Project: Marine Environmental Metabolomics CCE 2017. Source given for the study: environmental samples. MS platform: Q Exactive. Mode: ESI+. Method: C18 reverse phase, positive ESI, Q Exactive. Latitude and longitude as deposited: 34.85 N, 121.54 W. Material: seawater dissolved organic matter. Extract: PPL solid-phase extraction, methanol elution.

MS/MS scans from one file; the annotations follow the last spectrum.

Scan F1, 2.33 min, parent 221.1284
{119.085, 5} {131.060, 5} {138.079, 5} {146.084, 53} [C9H10N2+•] {147.080, 18} [C10H11O+ loss of C2H6N2O] {160.099, 7} {161.059, 5} {163.087, 21} [C9H11N2O+ loss of C3H6O] {164.095, 20} {175.050, 19} {175.075, 39} [C11H11O2+ loss of CH6N2] {175.123, 151} [C11H15N2+ loss of CH2O2] {177.066, 14} {177.102, 20} [C10H13N2O+ loss of C2H4O] {177.139, 13} {188.094, 14} {193.061, 28} {193.134, 25} [C11H17N2O+ loss of CO] {203.046, 22} {203.118, 382} [C12H15N2O+ loss of H2O] {204.102, 6} {221.129, 999} [precursor]
Scan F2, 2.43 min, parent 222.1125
{86.097, 10} {119.049, 17} {122.096, 15} {135.044, 8} {147.068, 135} [C9H9NO+•] {148.076, 34} [C9H10NO+ loss of C3H6O2] {161.084, 82} [C10H11NO+•] {162.091, 15} {176.072, 19} {176.107, 615} [C11H14NO+ loss of CH2O2] {178.123, 28} {189.078, 20} {194.117, 30} {204.064, 22} {204.102, 780} [C12H14NO2+ loss of H2O] {222.113, 999} [precursor]
Scan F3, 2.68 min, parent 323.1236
{124.076, 36} [C7H10NO+] {140.071, 16} [C7H10NO2+] {159.081, 37} [C11H11O+] {161.097, 32} [C11H13O+] {173.096, 29} [C12H13O+] {175.075, 30} [C11H11O2+] {185.096, 18} [C13H13O+] {188.107, 16} [C12H14NO+] {189.091, 19} [C12H13O2+] {190.086, 15} [C11H12NO2+] {203.105, 16} {216.102, 30} [C13H14NO2+] {217.085, 17} {231.099, 19} [C9H15N2O5+ loss of C6H4O] {234.113, 30} [C13H16NO3+ loss of C2H3NO3] {244.096, 36} [C14H14NO3+ loss of CH5NO3] {245.093, 18} [C13H13N2O3+ loss of C2H6O3] {255.077, 38} [C14H11N2O3+ loss of CH8O3] {259.106, 58} [C11H17NO6+•] {260.092, 19} [C14H14NO4+ loss of CH5NO2] {261.125, 82} [C14H17N2O3+ loss of CH2O3] {261.161, 15} {263.104, 71} {273.088, 64} [C14H13N2O4+ loss of CH6O2] {277.117, 113} {278.101, 32} {287.102, 223} [C15H15N2O4+ loss of 2 H2O] {287.132, 18} {288.085, 15} {291.097, 132} [C14H15N2O5+ loss of CH4O] {291.132, 29} {305.112, 372} [C15H17N2O5+ loss of H2O] {305.149, 131} {306.097, 47} [C15H16NO6+ loss of NH3] {306.134, 27} {323.123, 999} [precursor]
Scan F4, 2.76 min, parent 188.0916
{82.029, 51} [C4H4NO+] {86.060, 196} [C4H8NO+] {87.044, 12} {96.044, 198} [C5H6NO+ loss of C3H8O3] {98.060, 33} {100.039, 31} {100.076, 14} {102.091, 14} {114.055, 450} [C5H8NO2+ loss of C3H6O2] {124.040, 16} {128.071, 999} [C6H10NO2+ loss of C2H4O2] {129.055, 35} {132.066, 17} {142.050, 57} [C6H8NO3+ loss of C2H6O] {142.086, 157} [C7H12NO2+ loss of CH2O2] {146.081, 884} [C6H12NO3+ loss of C2H2O] {156.066, 412} [C7H10NO3+ loss of CH4O] {170.081, 40} {188.092, 104} [precursor]
Scan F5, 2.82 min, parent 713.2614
{81.034, 88} [C5H5O+] {84.045, 11} {85.029, 64} [C4H5O2+] {96.044, 42} [C5H6NO+] {97.028, 54} [C5H5O2+] {98.060, 55} [C5H8NO+] {106.065, 24} {108.044, 66} [C6H6NO+] {109.028, 258} [C6H5O2+] {110.061, 12} {126.055, 296} [C6H8NO2+] {127.039, 141} [C6H7O3+] {138.055, 999} [C7H8NO2+] {144.066, 29} {150.055, 260} [C8H8NO2+] {168.066, 605} [C8H10NO3+] {186.076, 95} [C8H12NO4+] {187.060, 189} [C8H11O5+] {204.087, 151} [C8H14NO5+] {205.071, 81} [C8H13O6+] {210.076, 248} [C10H12NO4+] {228.088, 58} {246.097, 75} [C10H16NO6+] {294.097, 15} {408.150, 114} [C16H26NO11+]
Scan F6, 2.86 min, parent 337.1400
{85.029, 28} [C4H5O2+] {95.049, 25} [C6H7O+] {147.081, 24} [C10H11O+] {159.081, 26} [C11H11O+] {159.117, 29} [C12H15+] {161.108, 31} [C10H13N2+] {185.027, 30} {185.096, 30} [C13H13O+] {188.107, 24} [C12H14NO+] {203.107, 34} [C13H15O2+] {213.091, 31} [C14H13O2+] {217.086, 27} [C13H13O3+] {227.107, 30} [C15H15O2+] {232.097, 28} [C13H14NO3+] {243.113, 28} [C14H15N2O2+ loss of C2H6O4] {245.119, 37} {247.144, 36} [C14H19N2O2+ loss of C2H2O4] {255.102, 33} {261.123, 49} [C14H17N2O3+ loss of C2H4O3] {273.117, 54} {273.149, 16} {274.108, 15} [C15H16NO4+ loss of CH5NO2] {275.139, 73} [C15H19N2O3+ loss of CH2O3] {277.118, 71} [C14H17N2O4+ loss of C2H4O2] {291.088, 21} {291.132, 96} {293.150, 30} [C15H21N2O4+ loss of CO2] {301.114, 66} {301.147, 16} {302.102, 30} [C16H16NO5+ loss of H2O + NH3] {305.114, 111} [C15H17N2O5+ loss of CH4O] {319.089, 50} {319.128, 270} [C16H19N2O5+ loss of H2O] {319.165, 55} {320.111, 55} {337.139, 999} [precursor]
Scan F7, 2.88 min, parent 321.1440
{83.049, 15} [C5H7O+] {111.044, 11} [C6H7O2+] {124.075, 20} [C7H10NO+] {133.101, 13} [C10H13+] {157.102, 12} [C12H13+] {161.096, 13} [C11H13O+] {171.117, 14} [C13H15+] {173.096, 28} [C12H13O+] {185.096, 13} [C13H13O+] {187.112, 11} [C13H15O+] {189.090, 11} [C12H13O2+] {195.042, 29} {197.096, 12} [C14H13O+] {201.091, 28} [C13H13O2+] {215.106, 13} {229.100, 11} {243.113, 27} [C14H15N2O2+ loss of C2H6O3] {245.128, 25} [C14H17N2O2+ loss of C2H4O3] {257.125, 27} [C12H19NO5+•] {258.112, 13} [C15H16NO3+ loss of CH5NO2] {259.110, 11} {259.144, 44} [C15H19N2O2+ loss of CH2O3] {261.124, 36} [C14H17N2O3+ loss of C2H4O2] {275.100, 38} {275.137, 46} {276.123, 26} [C15H18NO4+ loss of CH3NO] {277.118, 25} [C14H17N2O4+ loss of C2H4O] {277.155, 40} [C15H21N2O3+ loss of CO2] {285.083, 11} {285.118, 30} {289.118, 229} [C15H17N2O4+ loss of CH4O] {303.095, 76} {303.134, 224} [C16H19N2O4+ loss of H2O] {303.171, 22} {304.119, 12} [C16H18NO5+ loss of NH3] {321.145, 999} [precursor]
Scan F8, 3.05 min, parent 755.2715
{80.050, 36} {81.034, 276} [C5H5O+] {84.045, 26} {85.029, 73} [C4H5O2+] {97.028, 90} [C5H5O2+] {98.060, 35} {99.044, 65} [C5H7O2+] {103.039, 35} {106.065, 29} {108.044, 115} [C6H6NO+] {109.028, 629} [C6H5O2+] {110.060, 49} [C6H8NO+] {122.060, 46} [C7H8NO+] {126.055, 338} [C6H8NO2+] {127.039, 882} [C6H7O3+] {138.055, 189} [C7H8NO2+] {150.055, 650} [C8H8NO2+] {168.066, 600} [C8H10NO3+] {169.050, 150} [C8H9O4+] {186.076, 35} {187.060, 182} [C8H11O5+] {189.054, 21} {192.065, 27} {207.065, 21} {210.076, 999} [C10H12NO4+] {228.087, 82} [C10H14NO5+] {229.071, 256} [C10H13O6+] {246.097, 178} [C10H16NO6+] {247.081, 112} [C10H15O7+] {336.109, 22} {354.118, 51} [C16H20NO8+] {355.103, 36} {396.130, 68} [C18H22NO9+] {414.140, 54} [C18H24NO10+] {447.349, 29} {492.171, 92} [C20H30NO13+]
Scan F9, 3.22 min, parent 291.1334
{95.049, 11} [C6H7O+] {97.065, 11} [C6H9O+] {121.065, 52} [C8H9O+] {123.081, 12} [C8H11O+] {124.076, 28} [C7H10NO+] {150.055, 13} [C8H8NO2+] {157.101, 27} [C12H13+] {159.117, 13} [C12H15+] {171.081, 24} [C12H11O+] {171.117, 22} [C13H15+] {173.096, 22} [C12H13O+] {174.091, 11} [C11H12NO+] {175.075, 20} [C11H11O2+] {175.112, 18} [C12H15O+] {185.096, 27} [C13H13O+] {187.111, 21} [C13H15O+] {199.111, 28} [C14H15O+ loss of CH4N2O3] {202.122, 25} [C13H16NO+ loss of C2H3NO3] {203.106, 12} {217.121, 11} {218.117, 11} [C13H16NO2+ loss of C2H3NO2] {227.107, 22} {228.101, 35} [C14H14NO2+ loss of CH5NO2] {230.118, 47} [C14H16NO2+ loss of CH3NO2] {245.121, 41} {245.126, 44} {246.112, 110} [C14H16NO3+ loss of CH3NO] {247.090, 23} {256.097, 12} [C15H14NO3+ loss of H2O + NH3] {259.108, 24} [C14H15N2O3+ loss of CH4O] {259.144, 11} {273.085, 37} {273.123, 123} [C15H17N2O3+ loss of H2O] {273.159, 39} {274.107, 140} [C15H16NO4+ loss of NH3] {291.134, 999} [precursor]
Scan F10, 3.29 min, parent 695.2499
{80.050, 56} [C5H6N+] {81.034, 379} [C5H5O+] {84.044, 27} {85.029, 172} [C4H5O2+] {97.029, 152} [C5H5O2+] {98.060, 65} [C5H8NO+] {99.044, 27} {106.065, 72} [C7H8N+] {108.044, 138} [C6H6NO+] {109.028, 942} [C6H5O2+] {110.060, 74} [C6H8NO+] {122.060, 73} [C7H8NO+] {126.055, 368} [C6H8NO2+] {127.039, 403} [C6H7O3+] {138.055, 234} [C7H8NO2+] {145.050, 30} {150.055, 985} [C8H8NO2+] {168.066, 847} [C8H10NO3+] {169.050, 65} [C8H9O4+] {186.076, 31} {187.060, 318} [C8H11O5+] {192.066, 23} {205.071, 86} [C8H13O6+] {210.076, 999} [C10H12NO4+] {228.087, 96} [C10H14NO5+] {229.070, 21} {246.097, 109} [C10H16NO6+] {266.139, 21} {295.082, 85} [C14H15O7+] {312.109, 28} {312.144, 129} [C15H22NO6+] {313.148, 32} {354.118, 34} {395.148, 24} {447.344, 27} {450.161, 33}
Scan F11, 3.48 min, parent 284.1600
{97.065, 13} [C6H9O+] {110.071, 22} [C5H8N3+] {111.080, 10} [C7H11O+] {112.087, 13} [C5H10N3+] {124.076, 7} {126.103, 19} [C6H12N3+] {138.066, 7} {140.107, 19} [C8H14NO+] {156.077, 26} [C6H10N3O2+] {164.107, 7} {167.094, 7} {170.093, 99} [C7H12N3O2+] {176.107, 14} [C11H14NO+] {177.091, 7} {180.114, 8} {192.102, 18} [C11H14NO2+ loss of C2H8N2O2] {204.150, 20} [C12H18N3+ loss of CH4O4] {206.082, 16} {206.116, 11} {207.102, 7} {210.149, 15} [C12H20NO2+ loss of CH2N2O2] {220.097, 29} [C12H14NO3+ loss of CH8N2O] {222.160, 32} [C12H20N3O+ loss of CH2O3] {224.104, 19} [C10H14N3O3+ loss of C3H8O] {224.129, 16} {224.164, 29} {238.108, 24} [C12H16NO4+ loss of CH6N2] {239.139, 8} {240.134, 22} [C11H18N3O3+ loss of C2H4O] {240.171, 27} [C12H22N3O2+ loss of CO2] {248.092, 15} {248.141, 54} {266.103, 50} {266.150, 247} [C13H20N3O3+ loss of H2O] {266.176, 19} {284.160, 999} [precursor]
Scan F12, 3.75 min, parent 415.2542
{83.049, 14} {87.044, 55} [C4H7O2+] {89.060, 999} [C4H9O2+ from *CCOCCO] {107.070, 18} {131.070, 19} {133.086, 572} [C6H13O3+ from *CCOCCOCCO] {145.101, 13} {159.080, 12} {163.075, 14} {177.112, 109} [C8H17O4+ from *CCOCCOCCOCCO] {201.092, 19} {215.107, 16} {273.112, 15} {315.122, 22} {333.097, 12} {333.134, 18} {351.107, 15} {351.143, 12} {361.129, 16} {379.143, 22}
Scan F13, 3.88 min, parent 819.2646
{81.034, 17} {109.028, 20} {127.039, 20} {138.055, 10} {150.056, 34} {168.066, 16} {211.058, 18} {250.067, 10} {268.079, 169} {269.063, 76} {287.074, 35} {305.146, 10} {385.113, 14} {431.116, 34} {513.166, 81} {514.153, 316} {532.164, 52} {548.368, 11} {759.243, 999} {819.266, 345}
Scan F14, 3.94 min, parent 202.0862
{84.045, 17} {97.065, 13} {110.059, 11} {115.076, 17} {124.076, 12} {128.070, 15} {129.092, 13} {142.050, 22} {142.066, 13} {143.074, 49} {144.045, 42} [C9H6NO+ loss of C3H6O] {145.052, 16} {160.076, 999} [C10H10NO+ loss of C2H2O] {166.051, 46} {167.107, 24} {170.060, 100} [C11H8NO+ loss of CH4O] {170.082, 13} {174.091, 67} [C11H12NO+ loss of CO] {174.105, 74} {184.076, 20} {188.037, 18} {202.086, 334} [precursor]
Scan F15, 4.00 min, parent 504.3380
{86.097, 13} {87.044, 62} [C4H7O2+] {89.060, 999} [C4H9O2+] {99.044, 15} {109.065, 30} {121.065, 23} {129.102, 15} {131.071, 27} {133.086, 826} [C6H13O3+] {146.895, 14} {149.119, 15} {153.055, 19} {161.953, 13} {175.097, 14} {177.112, 298} [C8H17O4+] {178.086, 260} [C10H12NO2+] {221.139, 30} {239.148, 14} {244.757, 15} {283.174, 23} {345.130, 16} {371.228, 18} {415.259, 20} {447.352, 25} {459.282, 245} [C20H43O11+ loss of C2H7N]
Scan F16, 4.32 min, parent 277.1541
{120.081, 388} [C8H10N+] {130.066, 48} [C9H8N+] {130.086, 999} [C6H12NO2+] {133.101, 19} {145.101, 27} {147.080, 22} {147.117, 25} {157.076, 339} [C10H9N2+] {157.102, 22} {158.060, 42} [C10H8NO+] {159.117, 22} {161.095, 27} {161.133, 24} {171.117, 26} {175.087, 117} [C10H11N2O+] {187.112, 24} {189.091, 22} {189.128, 32} {190.123, 74} [C12H16NO+ loss of C3H5NO2] {203.107, 19} {204.138, 65} [C13H18NO+ loss of C2H3NO2] {213.091, 19} {217.099, 130} {231.103, 24} {231.113, 22} {231.139, 28} {232.133, 255} [C14H18NO2+ loss of CH3NO] {235.109, 44} {245.055, 33} {245.092, 29} {245.128, 35} {259.107, 62} {259.138, 31} {259.143, 30} {260.128, 21} {277.154, 568} [precursor]
Scan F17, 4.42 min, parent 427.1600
{109.065, 566} [C7H9O+] {135.080, 451} [C9H11O+] {159.081, 374} [C11H11O+] {161.096, 359} [C11H13O+] {163.076, 371} [C10H11O2+] {173.096, 410} [C12H13O+] {175.075, 466} [C11H11O2+] {187.112, 425} [C13H15O+] {199.112, 362} [C14H15O+] {203.107, 394} [C13H15O2+] {213.091, 377} [C14H13O2+] {215.107, 437} [C14H15O2+] {219.101, 459} [C13H15O3+] {239.107, 385} {241.122, 407} [C16H17O2+] {243.102, 386} [C15H15O3+] {253.122, 429} [C17H17O2+] {257.117, 484} [C16H17O3+] {267.101, 429} [C17H15O3+] {271.133, 399} [C17H19O3+] {285.112, 506} [C17H17O4+] {289.108, 368} [C16H17O5+] {289.143, 364} [C17H21O4+] {299.127, 616} [C18H19O4+] {301.144, 455} [C18H21O4+] {303.123, 654} [C17H19O5+] {313.106, 443} [C18H17O5+] {317.138, 734} [C18H21O5+] {327.123, 535} [C19H19O5+] {331.115, 580} {345.134, 980} [C19H21O6+ loss of CH6O4] {349.128, 615} [C18H21O7+ loss of C2H6O3] {363.145, 934} [C19H23O7+ loss of CH2O2 + H2O] {373.128, 542} [C20H21O7+ loss of 3 H2O] {391.137, 946} {409.149, 999} [C20H25O9+ loss of H2O]
Scan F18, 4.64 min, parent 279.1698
{83.049, 25} {105.070, 23} {119.086, 37} {120.081, 727} [C8H10N+] {121.065, 43} [C8H9O+] {124.076, 24} {131.086, 38} {132.102, 25} {133.101, 33} {145.102, 47} {149.097, 25} {159.081, 33} {159.117, 32} {163.076, 64} [C10H11O2+] {171.117, 22} {173.096, 61} [C12H13O+] {173.132, 23} {177.091, 29} {180.102, 999} [C10H14NO2+ loss of C5H9NO] {187.075, 23} {187.111, 48} [C13H15O+ loss of C2H8N2O2] {191.106, 46} [C12H15O2+ loss of C3H8N2O] {201.090, 35} {205.086, 23} {205.123, 27} {215.107, 64} [C14H15O2+ loss of CH8N2O] {219.102, 38} {219.149, 25} {233.080, 27} {233.116, 62} {234.112, 28} {243.103, 23} {247.110, 49} {261.114, 61} {261.151, 24} {279.170, 117} [precursor]

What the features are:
F1 (221.1284): Ion C12H17N2O2+, likely [M+H]+ of C12H16N2O2; structure open.
F2 (222.1125): Ion C12H16NO3+, likely [M+H]+ of C12H15NO3; structure open.
F3 (323.1236): Ion formula C15H19N2O6+; adduct and structure open.
F4 (188.0916): Ion C8H14NO4+, likely [M+H]+ of C8H13NO4; structure open.
Ranked candidates for C8H13NO4 [M+H]+: methyl (2S,4R)-1-acetyl-4-hydroxypyrrolidine-2-carboxylate, COC(=O)C1CC(O)CN1C(C)=O, p=9% | methyl (Z)-2-acetamido-4-methoxybut-2-enoate, COCC=C(NC(C)=O)C(=O)OC, p=6% | something else, p=85%
F5 (713.2614): Best ion formula, uncertain: C28H45N2O19+.
F6 (337.1400): Ion formula C16H21N2O6+; adduct and structure open.
F7 (321.1440): Ion formula C16H21N2O5+; adduct and structure open.
F8 (755.2715): Best ion formula, uncertain: C30H47N2O20+.
F9 (291.1334): Ion formula C15H19N2O4+; adduct and structure open.
F10 (695.2499): Ion formula C28H43N2O18+; adduct and structure open. Class: Organooxygen compounds.
F11 (284.1600): Best ion formula, uncertain: C13H22N3O4+.
F12 (415.2542): Nonaethylene glycol, OCCOCCOCCOCCOCCOCCOCCOCCOCCO; C18H38O10, [M+H]+. No standard was run. Class: Organooxygen compounds.
Ranked candidates for C18H38O10 [M+H]+: Nonaethylene glycol, OCCOCCOCCOCCOCCOCCOCCOCCOCCO, p=92% | something else, p=8%
F13 (819.2646): Unknown.
F14 (202.0862): Ion formula C12H12NO2+; adduct and structure open. Class: Indoles and derivatives.
F15 (504.3380): Ion formula C22H50NO11+; adduct and structure open. Class: Organooxygen compounds.
F16 (277.1541): Best ion formula, uncertain: C15H21N2O3+.
F17 (427.1600): Ion C20H27O10+, likely [M+H]+ of C20H26O10; structure open.
F18 (279.1698): Ion C15H23N2O3+, likely [M+H]+ of C15H22N2O3; structure open. Class: Carboxylic acids and derivatives.
